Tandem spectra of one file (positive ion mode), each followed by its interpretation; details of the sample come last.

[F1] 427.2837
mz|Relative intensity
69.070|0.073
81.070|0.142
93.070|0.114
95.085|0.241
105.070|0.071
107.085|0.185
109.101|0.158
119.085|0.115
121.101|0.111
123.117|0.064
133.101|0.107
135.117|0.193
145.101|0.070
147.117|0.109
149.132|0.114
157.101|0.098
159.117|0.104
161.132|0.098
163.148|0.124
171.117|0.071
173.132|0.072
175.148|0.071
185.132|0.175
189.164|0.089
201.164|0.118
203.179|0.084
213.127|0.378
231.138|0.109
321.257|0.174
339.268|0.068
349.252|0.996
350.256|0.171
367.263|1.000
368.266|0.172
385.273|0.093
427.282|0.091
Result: The ion is C27H39O4+. (p = 0.99). It comes off at 736 s.
Assigned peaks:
  69.070 C5H9+
  81.070 C6H9+
  93.070 C7H9+
  95.085 C7H11+
  105.070 C8H9+
  107.085 C8H11+
  109.101 C8H13+
  119.085 C9H11+
  123.117 C9H15+
  133.101 C10H13+
  135.117 C10H15+
  145.101 C11H13+
  147.117 C11H15+
  149.132 C11H17+
  157.101 C12H13+
  159.117 C12H15+
  161.132 C12H17+
  163.148 C12H19+
  171.117 C13H15+
  173.132 C13H17+
  175.148 C13H19+
  185.132 C14H17+
  189.164 C14H21+
  201.164 C15H21+
  203.179 C15H23+
  213.127 C15H17O+
  231.138 C15H19O2+ (loss of C12H20O2)
  321.257 C24H33+ (loss of C3H6O4)
  339.268 C24H35O+ (loss of C3H4O3)
  349.252 C25H33O+ (loss of C2H6O3)
  367.263 C25H35O2+ (loss of C2H4O2)
  385.273 C25H37O3+ (loss of C2H2O)
  427.282 precursor

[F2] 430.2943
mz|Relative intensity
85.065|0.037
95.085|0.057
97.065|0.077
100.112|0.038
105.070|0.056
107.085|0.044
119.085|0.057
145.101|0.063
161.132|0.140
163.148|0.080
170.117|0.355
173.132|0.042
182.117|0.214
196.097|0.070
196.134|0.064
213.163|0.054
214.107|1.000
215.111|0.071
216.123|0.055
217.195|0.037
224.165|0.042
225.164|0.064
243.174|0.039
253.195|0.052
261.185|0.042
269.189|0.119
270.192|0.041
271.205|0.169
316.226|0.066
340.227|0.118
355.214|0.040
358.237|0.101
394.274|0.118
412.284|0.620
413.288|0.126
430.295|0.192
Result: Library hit: CCC(C)c1c(O)c(C(=O)C2C3C(C)CC(C)CC3C=CC2C2(C)OC2C)c(O)n1C; C26H39NO4; [M+H]+. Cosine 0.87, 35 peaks. It comes off at 737 s.
Assigned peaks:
  95.085 C7H11+
  97.065 C6H9O+
  100.112 C6H14N+
  105.070 C8H9+
  107.085 C8H11+
  119.085 C9H11+
  145.101 C11H13+
  161.132 C12H17+
  163.148 C12H19+
  170.117 C9H16NO2+ (piece *c1c(O)c(C(C)CC)n(C)c1O)
  182.117 C10H16NO2+
  196.097 C10H14NO3+ (piece *C(=O)c1c(O)c(C(C)CC)n(C)c1O)
  196.134 C11H18NO2+
  213.163 C16H21+
  214.107 C10H16NO4+
  217.195 C16H25+
  224.165 C13H22NO2+
  225.164 C17H21+
  243.174 C17H23O+ (loss of C9H17NO3)
  261.185 C17H25O2+ (piece *C(=O)C1C2C(C)CC(C)CC2C=CC1C1(C)OC1C)
  316.226 C20H30NO2+ (loss of C6H10O2)
  340.227 C22H30NO2+ (loss of C4H10O2)
  358.237 C22H32NO3+ (piece *C1C=CC2CC(C)CC(C)C2C1C(=O)c1c(O)c(C(C)CC)n(C)c1O)
  394.274 C26H36NO2+ (loss of 2 H2O)
  412.284 C26H38NO3+ (loss of H2O)
  430.295 precursor

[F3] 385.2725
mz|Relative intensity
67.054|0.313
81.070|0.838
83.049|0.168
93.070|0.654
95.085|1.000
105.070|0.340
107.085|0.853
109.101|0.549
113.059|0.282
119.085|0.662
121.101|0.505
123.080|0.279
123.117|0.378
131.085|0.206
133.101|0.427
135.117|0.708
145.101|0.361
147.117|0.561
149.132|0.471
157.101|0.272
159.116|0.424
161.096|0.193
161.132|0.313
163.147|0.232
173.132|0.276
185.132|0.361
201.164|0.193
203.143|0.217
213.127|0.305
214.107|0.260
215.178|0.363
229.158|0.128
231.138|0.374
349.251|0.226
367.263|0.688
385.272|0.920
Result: Putatively terpestacin (C25H38O4, [M+H-H2O]+): CC1=CCC2(C)C(=O)C(O)=C(C(C)CO)C2CC=C(C)C(O)CCC(C)=CCC1. Class: Organooxygen compounds. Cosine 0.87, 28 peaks. It comes off at 738 s.
Assigned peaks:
  81.070 C6H9+
  93.070 C7H9+
  95.085 C7H11+
  105.070 C8H9+
  107.085 C8H11+
  109.101 C8H13+
  119.085 C9H11+
  123.117 C9H15+
  133.101 C10H13+
  135.117 C10H15+
  145.101 C11H13+
  147.117 C11H15+
  149.132 C11H17+
  157.101 C12H13+
  159.116 C12H15+
  161.132 C12H17+
  163.147 C12H19+
  173.132 C13H17+
  185.132 C14H17+
  201.164 C15H21+ (loss of C10H16O3)
  203.143 C14H19O+ (loss of C11H18O2)
  213.127 C15H17O+ (loss of C10H20O2)
  215.178 C16H23+ (loss of C9H14O3)
  231.138 C15H19O2+ (loss of C10H18O)
  349.251 C25H33O+ (loss of 2 H2O)
  367.263 C25H35O2+ (loss of H2O)
  385.272 precursor

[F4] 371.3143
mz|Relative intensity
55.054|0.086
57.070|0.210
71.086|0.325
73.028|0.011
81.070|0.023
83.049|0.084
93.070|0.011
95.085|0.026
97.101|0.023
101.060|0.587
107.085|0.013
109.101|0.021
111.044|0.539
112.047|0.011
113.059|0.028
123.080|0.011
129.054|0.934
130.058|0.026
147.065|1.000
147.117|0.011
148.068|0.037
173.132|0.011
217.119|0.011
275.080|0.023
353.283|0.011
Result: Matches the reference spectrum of Di(2-ethylhexyl) adipate. Formula C22H42O4, ion [M+H]+, structure CCCCC(CC)COC(=O)CCCCC(=O)OCC(CC)CCCC. Belongs to Lipids and lipid-like molecules / Fatty Acyls. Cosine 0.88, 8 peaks. It comes off at 739 s.
Assigned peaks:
  55.054 C4H7+
  57.070 C4H9+ (piece *CCCC)
  71.086 C5H11+
  83.049 C5H7O+
  101.060 C5H9O2+
  111.044 C6H7O2+
  129.054 C6H9O3+
  147.065 C6H11O4+

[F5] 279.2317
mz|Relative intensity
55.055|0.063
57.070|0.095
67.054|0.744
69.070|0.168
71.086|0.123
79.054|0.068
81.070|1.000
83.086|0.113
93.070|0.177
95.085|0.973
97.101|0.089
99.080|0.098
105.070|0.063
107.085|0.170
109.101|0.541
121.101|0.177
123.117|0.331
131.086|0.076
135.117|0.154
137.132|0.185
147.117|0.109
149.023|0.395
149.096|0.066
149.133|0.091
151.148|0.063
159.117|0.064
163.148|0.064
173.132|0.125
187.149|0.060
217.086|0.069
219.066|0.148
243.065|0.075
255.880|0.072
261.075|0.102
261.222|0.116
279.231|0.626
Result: The ion is C18H31O2+. (p = 1.00). It comes off at 740 s.
Assigned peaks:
  55.055 C4H7+
  57.070 C4H9+
  67.054 C5H7+
  69.070 C5H9+
  71.086 C5H11+
  79.054 C6H7+
  81.070 C6H9+ (loss of C12H22O2)
  83.086 C6H11+ (loss of C12H20O2)
  93.070 C7H9+ (loss of C11H22O2)
  95.085 C7H11+ (loss of C11H20O2)
  97.101 C7H13+ (loss of C11H18O2)
  99.080 C6H11O+ (loss of C12H20O)
  105.070 C8H9+ (loss of C10H22O2)
  107.085 C8H11+ (loss of C10H20O2)
  109.101 C8H13+ (loss of C10H18O2)
  123.117 C9H15+ (loss of C9H16O2)
  131.086 C10H11+ (loss of C8H20O2)
  135.117 C10H15+ (loss of C8H16O2)
  137.132 C10H17+ (loss of C8H14O2)
  147.117 C11H15+ (loss of C7H16O2)
  149.096 C10H13O+ (loss of C8H18O)
  149.133 C11H17+ (loss of C7H14O2)
  151.148 C11H19+ (loss of C7H12O2)
  163.148 C12H19+ (loss of C6H12O2)
  261.222 C18H29O+ (loss of H2O)
  279.231 precursor

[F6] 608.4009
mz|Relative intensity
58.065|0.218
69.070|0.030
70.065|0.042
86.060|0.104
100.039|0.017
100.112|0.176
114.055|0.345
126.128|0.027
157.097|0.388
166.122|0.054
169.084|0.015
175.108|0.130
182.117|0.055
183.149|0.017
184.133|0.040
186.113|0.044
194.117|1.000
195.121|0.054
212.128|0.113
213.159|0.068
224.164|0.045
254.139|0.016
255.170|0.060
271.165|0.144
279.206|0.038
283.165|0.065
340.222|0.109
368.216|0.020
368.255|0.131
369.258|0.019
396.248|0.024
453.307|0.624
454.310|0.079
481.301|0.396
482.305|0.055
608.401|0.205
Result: Ion C31H54N5O7+, likely [M+H]+ of C31H53N5O7; structure open. Likely class: Peptidomimetics. (p = 1.00). It comes off at 741 s.
Possible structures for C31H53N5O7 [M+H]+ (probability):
  CCC(C)C1NC(=O)C2CCCN2C(=O)C(C(C)CC)OC(=O)CCNC(=O)C(C)N(C)C(=O)C(C(C)CC)N(C)C1=O, p=7%
  CCC(C)C1N=C(O)C2CCCN2C(=O)C(CC(C)C)OC(=O)CCN=C(O)C(C)N(C)C(=O)C(C(C)CC)N(C)C1=O, p=6%
  something else, p=87%
Assigned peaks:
  58.065 C3H8N+
  70.065 C4H8N+
  86.060 C4H8NO+
  100.112 C6H14N+
  114.055 C5H8NO2+
  157.097 C7H13N2O2+
  166.122 C10H16NO+
  175.108 C7H15N2O3+
  182.117 C10H16NO2+
  184.133 C10H18NO2+
  186.113 C9H16NO3+
  194.117 C11H16NO2+
  212.128 C11H18NO3+
  213.159 C11H21N2O2+
  224.164 C13H22NO2+
  255.170 C13H23N2O3+
  271.165 C13H23N2O4+
  283.165 C14H23N2O4+
  340.222 C17H30N3O4+
  368.255 C19H34N3O4+
  453.307 C23H41N4O5+ (loss of C8H13NO2)
  481.301 C24H41N4O6+ (loss of C7H13NO)
  608.401 precursor

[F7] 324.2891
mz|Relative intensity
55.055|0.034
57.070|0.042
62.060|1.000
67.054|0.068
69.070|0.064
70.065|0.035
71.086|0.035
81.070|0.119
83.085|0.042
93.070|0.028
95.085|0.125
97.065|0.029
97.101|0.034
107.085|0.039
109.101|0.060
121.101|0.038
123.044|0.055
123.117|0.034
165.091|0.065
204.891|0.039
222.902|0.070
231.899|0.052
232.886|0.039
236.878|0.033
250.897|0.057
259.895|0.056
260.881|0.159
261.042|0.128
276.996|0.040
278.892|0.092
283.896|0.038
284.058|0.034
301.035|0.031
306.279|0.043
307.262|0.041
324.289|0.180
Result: Lipid: NAE 18:2 (C20H37NO2, [M+H]+). It comes off at 743 s.
Assigned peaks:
  57.070 C4H9+
  62.060 C2H8NO+
  67.054 C5H7+
  69.070 C5H9+
  81.070 C6H9+
  83.085 C6H11+
  95.085 C7H11+
  109.101 C8H13+
  123.044 C7H7O2+
  165.091 C10H13O2+ (loss of C10H25N)
  306.279 C20H36NO+ (loss of H2O)
  307.262 C20H35O2+ (loss of NH3)
  324.289 precursor

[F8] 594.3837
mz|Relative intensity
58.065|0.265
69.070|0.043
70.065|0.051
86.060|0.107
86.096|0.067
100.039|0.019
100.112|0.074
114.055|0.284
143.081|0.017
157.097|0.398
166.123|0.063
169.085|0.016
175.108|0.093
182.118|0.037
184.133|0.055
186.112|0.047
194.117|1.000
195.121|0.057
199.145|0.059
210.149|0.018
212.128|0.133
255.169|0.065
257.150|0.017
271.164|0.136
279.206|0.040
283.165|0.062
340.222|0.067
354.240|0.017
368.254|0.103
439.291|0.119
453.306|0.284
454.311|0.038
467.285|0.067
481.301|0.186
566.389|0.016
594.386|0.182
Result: Ion C30H52N5O7+, likely [M+H]+ of C30H51N5O7; structure open. Likely class: Peptidomimetics. (p = 0.99). It comes off at 746 s.
Possible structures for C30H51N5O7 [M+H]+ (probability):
  Destruxin B, CCC(C)C1N=C(O)C2CCCN2C(=O)C(CC(C)C)OC(=O)CCN=C(O)C(C)N(C)C(=O)C(C(C)C)N(C)C1=O, p=30%
  Bursaphelocide-B, CCC(C)C1N=C(O)C2CCCN2C(=O)C(C(C)CC)OC(=O)CCN=C(O)C(C)N(C)C(=O)C(C(C)C)N(C)C1=O, p=5%
  CCC(C)C1OC(=O)CCNC(=O)C(C)N(C)C(=O)C(C(C)C)N(C)C(=O)C(CC(C)C)NC(=O)C2CCCN2C1=O, p=3%
  something else, p=62%
Assigned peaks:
  58.065 C3H8N+
  69.070 C5H9+
  70.065 C4H8N+
  86.060 C4H8NO+
  86.096 C5H12N+
  100.112 C6H14N+
  114.055 C5H8NO2+
  157.097 C7H13N2O2+
  166.123 C10H16NO+
  175.108 C7H15N2O3+
  184.133 C10H18NO2+
  186.112 C9H16NO3+
  194.117 C11H16NO2+
  199.145 C10H19N2O2+
  212.128 C11H18NO3+
  255.169 C13H23N2O3+
  271.164 C13H23N2O4+
  283.165 C14H23N2O4+
  340.222 C17H30N3O4+
  368.254 C19H34N3O4+
  439.291 C22H39N4O5+ (loss of C8H13NO2)
  453.306 C23H41N4O5+ (loss of C7H11NO2)
  467.285 C23H39N4O6+ (loss of C7H13NO)
  481.301 C24H41N4O6+ (loss of C6H11NO)
  594.386 precursor

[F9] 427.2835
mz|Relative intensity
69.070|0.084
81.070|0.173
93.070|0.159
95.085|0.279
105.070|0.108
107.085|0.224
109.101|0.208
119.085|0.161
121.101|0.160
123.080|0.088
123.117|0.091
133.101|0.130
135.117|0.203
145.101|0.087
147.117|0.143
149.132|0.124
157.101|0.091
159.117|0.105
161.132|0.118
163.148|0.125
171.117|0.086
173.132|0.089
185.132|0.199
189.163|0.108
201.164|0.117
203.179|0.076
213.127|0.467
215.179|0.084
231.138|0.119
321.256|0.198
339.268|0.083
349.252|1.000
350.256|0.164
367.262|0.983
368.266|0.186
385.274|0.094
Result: The ion is C27H39O4+. (p = 0.99). It comes off at 746 s.
Assigned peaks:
  69.070 C5H9+
  81.070 C6H9+
  93.070 C7H9+
  95.085 C7H11+
  105.070 C8H9+
  107.085 C8H11+
  109.101 C8H13+
  119.085 C9H11+
  123.080 C8H11O+
  123.117 C9H15+
  133.101 C10H13+
  135.117 C10H15+
  145.101 C11H13+
  147.117 C11H15+
  149.132 C11H17+
  157.101 C12H13+
  159.117 C12H15+
  161.132 C12H17+
  163.148 C12H19+
  171.117 C13H15+
  173.132 C13H17+
  185.132 C14H17+
  189.163 C14H21+
  201.164 C15H21+
  203.179 C15H23+
  213.127 C15H17O+
  215.179 C16H23+
  231.138 C15H19O2+ (loss of C12H20O2)
  339.268 C24H35O+ (loss of C3H4O3)
  349.252 C25H33O+ (loss of C2H6O3)
  367.262 C25H35O2+ (loss of C2H4O2)
  385.274 C25H37O3+ (loss of C2H2O)

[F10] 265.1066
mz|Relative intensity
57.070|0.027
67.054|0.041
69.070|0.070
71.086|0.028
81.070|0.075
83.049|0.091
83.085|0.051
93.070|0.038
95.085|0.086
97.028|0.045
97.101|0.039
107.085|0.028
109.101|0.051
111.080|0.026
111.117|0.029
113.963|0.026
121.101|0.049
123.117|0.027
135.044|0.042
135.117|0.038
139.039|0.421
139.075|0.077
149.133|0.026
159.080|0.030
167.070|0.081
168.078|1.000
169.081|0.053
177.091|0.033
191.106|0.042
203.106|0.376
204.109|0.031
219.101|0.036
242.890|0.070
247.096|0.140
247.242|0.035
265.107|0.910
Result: The ion is C14H17O5+. (p = 1.00). It comes off at 747 s.
Assigned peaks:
  67.054 C5H7+ (loss of C9H10O5)
  69.070 C5H9+ (loss of C9H8O5)
  81.070 C6H9+ (loss of C8H8O5)
  83.049 C5H7O+ (loss of C9H10O4)
  83.085 C6H11+ (loss of C8H6O5)
  95.085 C7H11+ (loss of C7H6O5)
  97.028 C5H5O2+ (loss of C9H12O3)
  109.101 C8H13+ (loss of C6H4O5)
  135.044 C8H7O2+ (loss of C6H10O3)
  139.039 C7H7O3+ (loss of C7H10O2)
  139.075 C8H11O2+ (loss of C6H6O3)
  167.070 C9H11O3+ (loss of C5H6O2)
  168.078 C9H12O3+•
  191.106 C12H15O2+ (loss of C2H2O3)
  203.106 C13H15O2+ (loss of CH2O3)
  247.096 C14H15O4+ (loss of H2O)
  265.107 precursor

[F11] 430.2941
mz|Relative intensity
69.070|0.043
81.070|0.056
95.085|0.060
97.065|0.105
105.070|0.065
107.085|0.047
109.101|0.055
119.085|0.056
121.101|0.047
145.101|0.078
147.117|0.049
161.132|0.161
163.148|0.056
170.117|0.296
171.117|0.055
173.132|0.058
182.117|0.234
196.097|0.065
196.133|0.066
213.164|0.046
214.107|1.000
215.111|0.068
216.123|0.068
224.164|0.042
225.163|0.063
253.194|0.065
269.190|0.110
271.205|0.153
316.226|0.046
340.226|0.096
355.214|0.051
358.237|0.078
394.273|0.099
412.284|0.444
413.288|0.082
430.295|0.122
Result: [M+H]+ of C26H39NO4; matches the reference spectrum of CCC(C)c1c(O)c(C(=O)C2C3C(C)CC(C)CC3C=CC2C2(C)OC2C)c(O)n1C. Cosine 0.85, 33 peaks. It comes off at 748 s.
Assigned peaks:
  69.070 C5H9+
  81.070 C6H9+
  95.085 C7H11+
  97.065 C6H9O+
  105.070 C8H9+
  107.085 C8H11+
  109.101 C8H13+
  119.085 C9H11+
  145.101 C11H13+
  147.117 C11H15+
  161.132 C12H17+
  163.148 C12H19+
  170.117 C9H16NO2+ (piece *c1c(O)c(C(C)CC)n(C)c1O)
  171.117 C13H15+
  182.117 C10H16NO2+
  196.097 C10H14NO3+ (piece *C(=O)c1c(O)c(C(C)CC)n(C)c1O)
  196.133 C11H18NO2+
  213.164 C16H21+
  214.107 C10H16NO4+
  224.164 C13H22NO2+
  225.163 C17H21+
  316.226 C20H30NO2+ (loss of C6H10O2)
  340.226 C22H30NO2+ (loss of C4H10O2)
  358.237 C22H32NO3+ (piece *C1C=CC2CC(C)CC(C)C2C1C(=O)c1c(O)c(C(C)CC)n(C)c1O)
  394.273 C26H36NO2+ (loss of 2 H2O)
  412.284 C26H38NO3+ (loss of H2O)
  430.295 precursor

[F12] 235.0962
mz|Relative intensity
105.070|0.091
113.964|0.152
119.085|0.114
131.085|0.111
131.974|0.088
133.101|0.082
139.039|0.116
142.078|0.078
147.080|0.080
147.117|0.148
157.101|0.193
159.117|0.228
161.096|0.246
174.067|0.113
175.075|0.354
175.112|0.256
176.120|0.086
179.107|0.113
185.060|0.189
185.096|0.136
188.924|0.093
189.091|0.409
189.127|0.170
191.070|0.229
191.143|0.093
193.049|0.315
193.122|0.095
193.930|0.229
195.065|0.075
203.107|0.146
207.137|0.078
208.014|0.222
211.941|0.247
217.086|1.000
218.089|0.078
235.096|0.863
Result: Ion C13H15O4+, likely [M+H]+ of C13H14O4; structure open. (p = 0.79). It comes off at 749 s.
Assigned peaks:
  105.070 C8H9+ (loss of C5H6O4)
  119.085 C9H11+ (loss of C4H4O4)
  131.085 C10H11+ (loss of C3H4O4)
  133.101 C10H13+ (loss of C3H2O4)
  139.039 C7H7O3+ (loss of C6H8O)
  147.080 C10H11O+ (loss of C3H4O3)
  147.117 C11H15+ (loss of C2O4)
  157.101 C12H13+ (loss of CH2O4)
  161.096 C11H13O+ (loss of C2H2O3)
  174.067 C11H10O2+•
  175.075 C11H11O2+ (loss of C2H4O2)
  179.107 C11H15O2+ (loss of C2O2)
  185.060 C12H9O2+ (loss of CH6O2)
  189.091 C12H13O2+ (loss of CH2O2)
  191.070 C11H11O3+ (loss of C2H4O)
  193.049 C10H9O4+ (loss of C3H6)
  195.065 C10H11O4+ (loss of C3H4)
  217.086 C13H13O3+ (loss of H2O)
  235.096 precursor

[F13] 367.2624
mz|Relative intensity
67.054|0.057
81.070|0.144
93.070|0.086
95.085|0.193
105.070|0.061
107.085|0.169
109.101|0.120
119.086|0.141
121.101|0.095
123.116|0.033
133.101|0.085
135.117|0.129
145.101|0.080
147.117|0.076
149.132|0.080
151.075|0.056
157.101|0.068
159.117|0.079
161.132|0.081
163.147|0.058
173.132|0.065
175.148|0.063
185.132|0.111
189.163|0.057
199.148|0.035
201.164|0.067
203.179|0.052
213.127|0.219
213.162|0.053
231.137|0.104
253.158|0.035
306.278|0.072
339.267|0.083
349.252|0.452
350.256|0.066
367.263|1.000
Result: The ion is C25H35O2+. Likely class: Prenol lipids. (p = 1.00). It comes off at 749 s.
Assigned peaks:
  67.054 C5H7+
  81.070 C6H9+
  93.070 C7H9+
  95.085 C7H11+
  105.070 C8H9+
  107.085 C8H11+
  109.101 C8H13+
  119.086 C9H11+
  123.116 C9H15+
  133.101 C10H13+
  135.117 C10H15+
  145.101 C11H13+
  147.117 C11H15+
  149.132 C11H17+
  151.075 C9H11O2+
  157.101 C12H13+
  159.117 C12H15+
  161.132 C12H17+
  163.147 C12H19+
  173.132 C13H17+ (loss of C12H18O2)
  175.148 C13H19+ (loss of C12H16O2)
  185.132 C14H17+ (loss of C11H18O2)
  189.163 C14H21+ (loss of C11H14O2)
  199.148 C15H19+ (loss of C10H16O2)
  201.164 C15H21+ (loss of C10H14O2)
  203.179 C15H23+ (loss of C10H12O2)
  213.127 C15H17O+ (loss of C10H18O)
  253.158 C18H21O+ (loss of C7H14O)
  339.267 C24H35O+ (loss of CO)
  349.252 C25H33O+ (loss of H2O)
  367.263 precursor

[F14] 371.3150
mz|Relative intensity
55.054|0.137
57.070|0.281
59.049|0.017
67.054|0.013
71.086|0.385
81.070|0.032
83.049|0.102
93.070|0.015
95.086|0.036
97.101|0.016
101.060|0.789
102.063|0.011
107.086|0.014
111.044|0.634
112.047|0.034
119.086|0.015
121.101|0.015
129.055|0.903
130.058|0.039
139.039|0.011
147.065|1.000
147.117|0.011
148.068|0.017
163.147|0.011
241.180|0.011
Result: Neutral formula C22H42O4 ([M+H]+); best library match Di(2-ethylhexyl) adipate, SMILES CCCCC(CC)COC(=O)CCCCC(=O)OCC(CC)CCCC. (Lipids and lipid-like molecules / Fatty Acyls). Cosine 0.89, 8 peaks. It comes off at 750 s.
Assigned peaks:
  55.054 C4H7+
  57.070 C4H9+ (piece *CCCC)
  71.086 C5H11+
  83.049 C5H7O+
  101.060 C5H9O2+
  111.044 C6H7O2+
  129.055 C6H9O3+
  147.065 C6H11O4+

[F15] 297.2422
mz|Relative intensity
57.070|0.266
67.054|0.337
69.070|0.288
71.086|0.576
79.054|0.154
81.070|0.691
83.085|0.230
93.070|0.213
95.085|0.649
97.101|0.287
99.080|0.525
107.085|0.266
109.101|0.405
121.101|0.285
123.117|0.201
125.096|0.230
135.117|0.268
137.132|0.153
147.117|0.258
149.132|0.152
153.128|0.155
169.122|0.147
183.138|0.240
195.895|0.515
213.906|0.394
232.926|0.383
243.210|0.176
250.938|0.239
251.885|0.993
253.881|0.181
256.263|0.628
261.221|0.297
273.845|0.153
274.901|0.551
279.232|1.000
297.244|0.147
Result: The ion is C18H33O3+. Possibly formed in the source. (p = 1.00). It comes off at 750 s.
Assigned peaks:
  57.070 C4H9+
  67.054 C5H7+
  69.070 C5H9+
  71.086 C5H11+
  79.054 C6H7+
  81.070 C6H9+
  83.085 C6H11+
  93.070 C7H9+
  95.085 C7H11+
  97.101 C7H13+
  99.080 C6H11O+ (loss of C12H22O2)
  107.085 C8H11+ (loss of C10H22O3)
  109.101 C8H13+ (loss of C10H20O3)
  123.117 C9H15+ (loss of C9H18O3)
  125.096 C8H13O+ (loss of C10H20O2)
  135.117 C10H15+ (loss of C8H18O3)
  137.132 C10H17+ (loss of C8H16O3)
  147.117 C11H15+ (loss of C7H18O3)
  149.132 C11H17+ (loss of C7H16O3)
  153.128 C10H17O+ (loss of C8H16O2)
  169.122 C10H17O2+ (loss of C8H16O)
  183.138 C11H19O2+ (loss of C7H14O)
  243.210 C18H27+ (loss of 3 H2O)
  261.221 C18H29O+ (loss of 2 H2O)
  279.232 C18H31O2+ (loss of H2O)
  297.244 precursor

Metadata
Species: Alternaria
Mass spectrometer: Q Exactive
Extract: ethyl acetate
Time: 3 weeks
Material: fungal culture extract
Method: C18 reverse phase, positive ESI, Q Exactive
Project: Chemical and Genetic Fungal Diversity
